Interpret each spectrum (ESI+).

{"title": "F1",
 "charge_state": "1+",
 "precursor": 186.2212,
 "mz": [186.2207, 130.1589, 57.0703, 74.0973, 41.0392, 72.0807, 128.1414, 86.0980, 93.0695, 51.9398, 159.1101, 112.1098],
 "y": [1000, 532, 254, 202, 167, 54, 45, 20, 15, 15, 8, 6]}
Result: The ion is C12H28N+. Class: Organonitrogen compounds. Estimated probability 1.00.
Annotated peaks: 186.2207 = precursor; 130.1589 = C8H20N+ (C4H8 lost); 72.0807 = C4H10N+; 57.0703 = C4H9+; 41.0392 = C3H5+

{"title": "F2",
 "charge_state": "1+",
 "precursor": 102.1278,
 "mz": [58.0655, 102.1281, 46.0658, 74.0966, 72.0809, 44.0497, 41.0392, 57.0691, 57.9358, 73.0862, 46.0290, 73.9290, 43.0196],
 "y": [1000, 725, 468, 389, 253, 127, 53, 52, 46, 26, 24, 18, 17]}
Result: The ion is C6H16N+. Class: Organonitrogen compounds. Estimated probability 1.00.
Annotated peaks: 102.1281 = precursor; 74.0966 = C4H12N+ (C2H4 lost); 72.0809 = C4H10N+ (C2H6 lost); 58.0655 = C3H8N+ (C3H8 lost); 57.0691 = C4H9+ (C2H7N lost); 46.0658 = C2H8N+ (C4H8 lost); 44.0497 = C2H6N+ (C4H10 lost); 41.0392 = C3H5+ (C3H11N lost)

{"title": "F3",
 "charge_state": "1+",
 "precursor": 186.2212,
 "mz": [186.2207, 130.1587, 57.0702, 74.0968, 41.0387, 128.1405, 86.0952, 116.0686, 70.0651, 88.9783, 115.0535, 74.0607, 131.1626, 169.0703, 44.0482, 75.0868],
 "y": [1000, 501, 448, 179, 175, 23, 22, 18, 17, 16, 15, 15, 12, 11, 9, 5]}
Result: The ion is C12H28N+. Class: Organonitrogen compounds. Estimated probability 1.00.
Annotated peaks: 186.2207 = precursor; 130.1587 = C8H20N+ (C4H8 lost); 74.0968 = C4H12N+; 57.0702 = C4H9+; 41.0387 = C3H5+

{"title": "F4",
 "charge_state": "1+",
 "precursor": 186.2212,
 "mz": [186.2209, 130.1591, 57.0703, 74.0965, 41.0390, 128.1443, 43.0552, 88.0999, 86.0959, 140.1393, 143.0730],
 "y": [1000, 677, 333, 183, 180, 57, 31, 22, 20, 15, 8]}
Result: The ion is C12H28N+. Class: Organonitrogen compounds. Estimated probability 1.00.
Annotated peaks: 186.2209 = precursor; 130.1591 = C8H20N+ (C4H8 lost); 74.0965 = C4H12N+; 57.0703 = C4H9+; 41.0390 = C3H5+

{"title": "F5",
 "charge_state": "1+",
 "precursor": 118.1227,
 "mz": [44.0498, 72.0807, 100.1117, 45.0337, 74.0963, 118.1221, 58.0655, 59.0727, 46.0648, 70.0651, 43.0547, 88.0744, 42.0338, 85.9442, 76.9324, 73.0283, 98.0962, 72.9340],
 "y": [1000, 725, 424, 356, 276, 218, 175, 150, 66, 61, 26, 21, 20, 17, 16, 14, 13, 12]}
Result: C6H15NO, seen as [M+H]+. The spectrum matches N,N-Diethylethanolamine, CCN(CC)CCO (MSI level 2). Belongs to Organic nitrogen compounds > Organonitrogen compounds. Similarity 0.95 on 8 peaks.
Annotated peaks: 118.1221 = precursor; 100.1117 = C6H14N+ (H2O lost); 74.0963 = C4H12N+ (C2H4O lost); 72.0807 = C4H10N+ (C2H6O lost); 70.0651 = C4H8N+ (C2H8O lost); 58.0655 = C3H8N+ (C3H8O lost); 46.0648 = C2H8N+ (C4H8O lost); 45.0337 = C2H5O+ (C4H11N lost); 44.0498 = C2H6N+ (C4H10O lost)

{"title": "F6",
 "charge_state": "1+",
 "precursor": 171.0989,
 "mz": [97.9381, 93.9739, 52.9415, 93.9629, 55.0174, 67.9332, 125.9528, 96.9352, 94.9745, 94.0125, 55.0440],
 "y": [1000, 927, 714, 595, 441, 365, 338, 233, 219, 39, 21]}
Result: Not annotated.

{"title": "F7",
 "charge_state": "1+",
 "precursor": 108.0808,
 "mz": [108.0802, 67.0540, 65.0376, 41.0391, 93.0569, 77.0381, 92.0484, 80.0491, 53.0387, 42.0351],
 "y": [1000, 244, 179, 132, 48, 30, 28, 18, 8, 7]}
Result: [M+H]+, C7H9N, Cc1cccc(C)n1, 2,6-Dimethylpyridine [level 2] A positional isomer or stereoisomer could give the same spectrum. Compound class: Organoheterocyclic compounds > Pyridines and derivatives. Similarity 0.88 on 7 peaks.
Annotated peaks: 108.0802 = precursor; 93.0569 = C6H7N+•; 92.0484 = C6H6N+ (CH4 lost); 80.0491 = C5H6N+ (C2H4 lost); 67.0540 = C5H7+ (C2H3N lost); 65.0376 = C5H5+ (C2H5N lost); 41.0391 = C3H5+ (C4H5N lost)

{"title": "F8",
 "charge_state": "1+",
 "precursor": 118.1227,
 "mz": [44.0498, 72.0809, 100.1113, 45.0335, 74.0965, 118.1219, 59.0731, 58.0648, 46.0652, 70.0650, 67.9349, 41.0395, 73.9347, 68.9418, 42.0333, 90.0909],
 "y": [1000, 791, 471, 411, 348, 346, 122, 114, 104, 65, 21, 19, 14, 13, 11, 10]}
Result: Level 2: N,N-Diethylethanolamine | C6H15NO | [M+H]+ | CCN(CC)CCO. Compound class: Organic nitrogen compounds > Organonitrogen compounds. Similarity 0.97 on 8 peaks.
Annotated peaks: 118.1219 = precursor; 100.1113 = C6H14N+ (H2O lost); 74.0965 = C4H12N+ (C2H4O lost); 72.0809 = C4H10N+ (C2H6O lost); 70.0650 = C4H8N+ (C2H8O lost); 58.0648 = C3H8N+ (C3H8O lost); 46.0652 = C2H8N+ (C4H8O lost); 45.0335 = C2H5O+ (C4H11N lost); 44.0498 = C2H6N+ (C4H10O lost)

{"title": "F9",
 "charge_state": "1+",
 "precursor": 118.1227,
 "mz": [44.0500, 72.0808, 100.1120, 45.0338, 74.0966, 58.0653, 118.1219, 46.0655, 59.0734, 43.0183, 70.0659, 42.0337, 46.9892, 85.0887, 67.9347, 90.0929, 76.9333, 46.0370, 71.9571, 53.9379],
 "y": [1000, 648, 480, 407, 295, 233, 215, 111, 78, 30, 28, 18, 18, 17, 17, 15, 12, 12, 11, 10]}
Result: [M+H]+ of N,N-Diethylethanolamine (C6H15NO); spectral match. CCN(CC)CCO. Compound class: Organonitrogen compounds. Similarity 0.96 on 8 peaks.
Annotated peaks: 118.1219 = precursor; 100.1120 = C6H14N+ (H2O lost); 74.0966 = C4H12N+ (C2H4O lost); 72.0808 = C4H10N+ (C2H6O lost); 70.0659 = C4H8N+ (C2H8O lost); 58.0653 = C3H8N+ (C3H8O lost); 46.0655 = C2H8N+ (C4H8O lost); 45.0338 = C2H5O+ (C4H11N lost); 44.0500 = C2H6N+ (C4H10O lost)

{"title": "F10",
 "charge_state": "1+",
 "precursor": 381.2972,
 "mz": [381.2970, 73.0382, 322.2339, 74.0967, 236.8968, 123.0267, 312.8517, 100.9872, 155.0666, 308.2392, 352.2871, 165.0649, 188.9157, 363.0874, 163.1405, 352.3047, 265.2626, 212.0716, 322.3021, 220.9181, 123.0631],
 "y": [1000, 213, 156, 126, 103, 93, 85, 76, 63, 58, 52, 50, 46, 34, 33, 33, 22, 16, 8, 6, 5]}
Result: Unknown.

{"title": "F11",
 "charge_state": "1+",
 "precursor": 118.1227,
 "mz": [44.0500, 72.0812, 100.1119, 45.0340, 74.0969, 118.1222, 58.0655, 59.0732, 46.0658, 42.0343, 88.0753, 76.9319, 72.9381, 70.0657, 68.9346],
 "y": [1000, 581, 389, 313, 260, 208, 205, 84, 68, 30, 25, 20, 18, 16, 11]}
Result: N,N-Diethylethanolamine, C6H15NO, [M+H]+, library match (level 2). SMILES CCN(CC)CCO Isomers are not excluded. Belongs to Organonitrogen compounds. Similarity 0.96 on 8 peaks.
Annotated peaks: 118.1222 = precursor; 100.1119 = C6H14N+ (H2O lost); 74.0969 = C4H12N+ (C2H4O lost); 72.0812 = C4H10N+ (C2H6O lost); 70.0657 = C4H8N+ (C2H8O lost); 58.0655 = C3H8N+ (C3H8O lost); 46.0658 = C2H8N+ (C4H8O lost); 45.0340 = C2H5O+ (C4H11N lost); 44.0500 = C2H6N+ (C4H10O lost)

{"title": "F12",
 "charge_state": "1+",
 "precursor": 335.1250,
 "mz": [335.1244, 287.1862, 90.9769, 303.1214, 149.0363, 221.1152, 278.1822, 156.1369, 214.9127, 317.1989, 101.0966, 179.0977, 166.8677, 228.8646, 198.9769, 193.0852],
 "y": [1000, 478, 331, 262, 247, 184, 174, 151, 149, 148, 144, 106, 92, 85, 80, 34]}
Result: No confident match or formula.

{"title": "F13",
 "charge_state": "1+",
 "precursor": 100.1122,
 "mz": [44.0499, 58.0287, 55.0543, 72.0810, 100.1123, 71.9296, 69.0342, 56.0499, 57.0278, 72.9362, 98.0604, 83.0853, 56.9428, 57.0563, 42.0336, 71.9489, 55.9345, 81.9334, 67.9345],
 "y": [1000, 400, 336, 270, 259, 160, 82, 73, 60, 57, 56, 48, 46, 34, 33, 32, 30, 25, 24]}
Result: Likely formula C6H13N ([M+H]+, ion C6H14N+). Estimated probability 0.97.
Chance of each structure for C6H13N [M+H]+: CC1CCCCN1, p=0.13; Cyclohexylamine, NC1CCCCC1, p=0.06; 2,5-dimethylpyrrolidine, CC1CCC(C)N1, p=0.03; none of these, p=0.78
Annotated peaks: 100.1123 = precursor; 83.0853 = C6H11+ (NH3 lost); 72.0810 = C4H10N+ (C2H4 lost); 56.0499 = C3H6N+ (C3H8 lost); 55.0543 = C4H7+ (C2H7N lost); 44.0499 = C2H6N+ (C4H8 lost)

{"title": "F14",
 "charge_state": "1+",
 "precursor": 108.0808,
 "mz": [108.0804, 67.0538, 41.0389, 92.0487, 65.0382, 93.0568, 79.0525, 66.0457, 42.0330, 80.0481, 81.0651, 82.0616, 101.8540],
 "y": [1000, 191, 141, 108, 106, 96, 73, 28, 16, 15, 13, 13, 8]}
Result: Level 2: 2,6-Dimethylpyridine | C7H9N | [M+H]+ | Cc1cccc(C)n1 Regioisomers cannot be ruled out by MS2. Compound class: Organoheterocyclic compounds > Pyridines and derivatives. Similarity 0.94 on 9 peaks.
Annotated peaks: 108.0804 = precursor; 93.0568 = C6H7N+•; 92.0487 = C6H6N+ (CH4 lost); 67.0538 = C5H7+ (C2H3N lost); 65.0382 = C5H5+ (C2H5N lost); 42.0330 = C2H4N+ (C5H6 lost); 41.0389 = C3H5+ (C4H5N lost)

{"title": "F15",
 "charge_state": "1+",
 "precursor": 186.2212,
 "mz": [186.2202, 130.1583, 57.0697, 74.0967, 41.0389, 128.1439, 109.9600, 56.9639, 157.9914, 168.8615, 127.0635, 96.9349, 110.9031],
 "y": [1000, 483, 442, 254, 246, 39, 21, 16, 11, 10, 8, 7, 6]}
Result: The ion is C12H28N+. Class: Organonitrogen compounds. Estimated probability 1.00.
Annotated peaks: 186.2202 = precursor; 130.1583 = C8H20N+ (C4H8 lost); 128.1439 = C8H18N+ (C4H10 lost); 74.0967 = C4H12N+; 57.0697 = C4H9+; 41.0389 = C3H5+

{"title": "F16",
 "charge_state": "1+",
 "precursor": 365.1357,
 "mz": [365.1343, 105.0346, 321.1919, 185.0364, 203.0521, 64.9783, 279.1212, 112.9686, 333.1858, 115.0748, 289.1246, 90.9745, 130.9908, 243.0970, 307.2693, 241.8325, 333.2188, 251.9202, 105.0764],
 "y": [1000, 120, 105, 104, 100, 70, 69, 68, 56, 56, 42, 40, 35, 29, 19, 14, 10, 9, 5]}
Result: No annotation.

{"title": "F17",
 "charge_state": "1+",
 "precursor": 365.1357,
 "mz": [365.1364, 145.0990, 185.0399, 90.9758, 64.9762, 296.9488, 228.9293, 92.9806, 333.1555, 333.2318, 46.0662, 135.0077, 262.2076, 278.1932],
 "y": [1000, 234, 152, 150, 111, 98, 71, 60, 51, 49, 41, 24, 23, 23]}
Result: Unassigned.

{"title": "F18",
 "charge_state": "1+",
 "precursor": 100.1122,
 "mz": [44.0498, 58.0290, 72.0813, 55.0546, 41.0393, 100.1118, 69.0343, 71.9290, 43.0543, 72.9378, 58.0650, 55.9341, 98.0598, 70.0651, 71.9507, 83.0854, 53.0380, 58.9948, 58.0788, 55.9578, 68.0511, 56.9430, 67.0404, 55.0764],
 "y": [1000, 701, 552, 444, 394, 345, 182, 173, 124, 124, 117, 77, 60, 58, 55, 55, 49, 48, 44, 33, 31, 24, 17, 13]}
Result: Likely formula C6H13N ([M+H]+, ion C6H14N+). Estimated probability 0.96.
Chance of each structure for C6H13N [M+H]+: CC1CCCCN1, p=0.13; Cyclohexylamine, NC1CCCCC1, p=0.06; 2,5-dimethylpyrrolidine, CC1CCC(C)N1, p=0.03; none of these, p=0.78
Annotated peaks: 100.1118 = precursor; 83.0854 = C6H11+ (NH3 lost); 72.0813 = C4H10N+ (C2H4 lost); 70.0651 = C4H8N+ (C2H6 lost); 58.0650 = C3H8N+ (C3H6 lost); 55.0546 = C4H7+ (C2H7N lost); 53.0380 = C4H5+ (C2H9N lost); 44.0498 = C2H6N+ (C4H8 lost); 43.0543 = C3H7+ (C3H7N lost); 41.0393 = C3H5+ (C3H9N lost)

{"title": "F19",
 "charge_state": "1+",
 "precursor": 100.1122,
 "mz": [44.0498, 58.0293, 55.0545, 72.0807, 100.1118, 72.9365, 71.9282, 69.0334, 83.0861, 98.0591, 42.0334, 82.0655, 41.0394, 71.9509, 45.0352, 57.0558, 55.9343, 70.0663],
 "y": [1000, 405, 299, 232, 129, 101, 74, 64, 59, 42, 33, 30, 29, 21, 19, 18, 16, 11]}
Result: Likely formula C6H13N ([M+H]+, ion C6H14N+). Estimated probability 0.97.
Chance of each structure for C6H13N [M+H]+: CC1CCCCN1, p=0.13; Cyclohexylamine, NC1CCCCC1, p=0.06; 2,5-dimethylpyrrolidine, CC1CCC(C)N1, p=0.03; none of these, p=0.78
Annotated peaks: 100.1118 = precursor; 83.0861 = C6H11+ (NH3 lost); 72.0807 = C4H10N+ (C2H4 lost); 55.0545 = C4H7+ (C2H7N lost); 44.0498 = C2H6N+ (C4H8 lost)

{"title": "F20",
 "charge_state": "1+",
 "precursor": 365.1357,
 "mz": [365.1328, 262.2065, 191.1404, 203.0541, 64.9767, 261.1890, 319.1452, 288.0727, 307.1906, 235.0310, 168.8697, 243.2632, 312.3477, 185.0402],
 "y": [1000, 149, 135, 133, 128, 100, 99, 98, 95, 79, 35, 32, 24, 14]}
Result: Unassigned.

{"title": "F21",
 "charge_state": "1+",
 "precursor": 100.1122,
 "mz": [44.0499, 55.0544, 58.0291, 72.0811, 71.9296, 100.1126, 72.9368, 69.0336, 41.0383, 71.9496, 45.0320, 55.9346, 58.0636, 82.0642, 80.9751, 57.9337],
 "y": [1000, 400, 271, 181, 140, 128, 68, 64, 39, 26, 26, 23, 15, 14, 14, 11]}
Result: Likely formula C6H13N ([M+H]+, ion C6H14N+). Estimated probability 0.97.
Chance of each structure for C6H13N [M+H]+: CC1CCCCN1, p=0.13; Cyclohexylamine, NC1CCCCC1, p=0.06; 2,5-dimethylpyrrolidine, CC1CCC(C)N1, p=0.03; none of these, p=0.78
Annotated peaks: 100.1126 = precursor; 72.0811 = C4H10N+ (C2H4 lost); 55.0544 = C4H7+ (C2H7N lost); 44.0499 = C2H6N+ (C4H8 lost)

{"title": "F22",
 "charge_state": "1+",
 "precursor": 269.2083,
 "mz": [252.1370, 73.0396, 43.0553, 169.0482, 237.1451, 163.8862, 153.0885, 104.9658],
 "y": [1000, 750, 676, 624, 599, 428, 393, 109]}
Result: No confident match or formula.

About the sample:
Organism or sample type: Homo sapiens
Mass spectrometer: 6545 Q-TOF LC/MS
Study: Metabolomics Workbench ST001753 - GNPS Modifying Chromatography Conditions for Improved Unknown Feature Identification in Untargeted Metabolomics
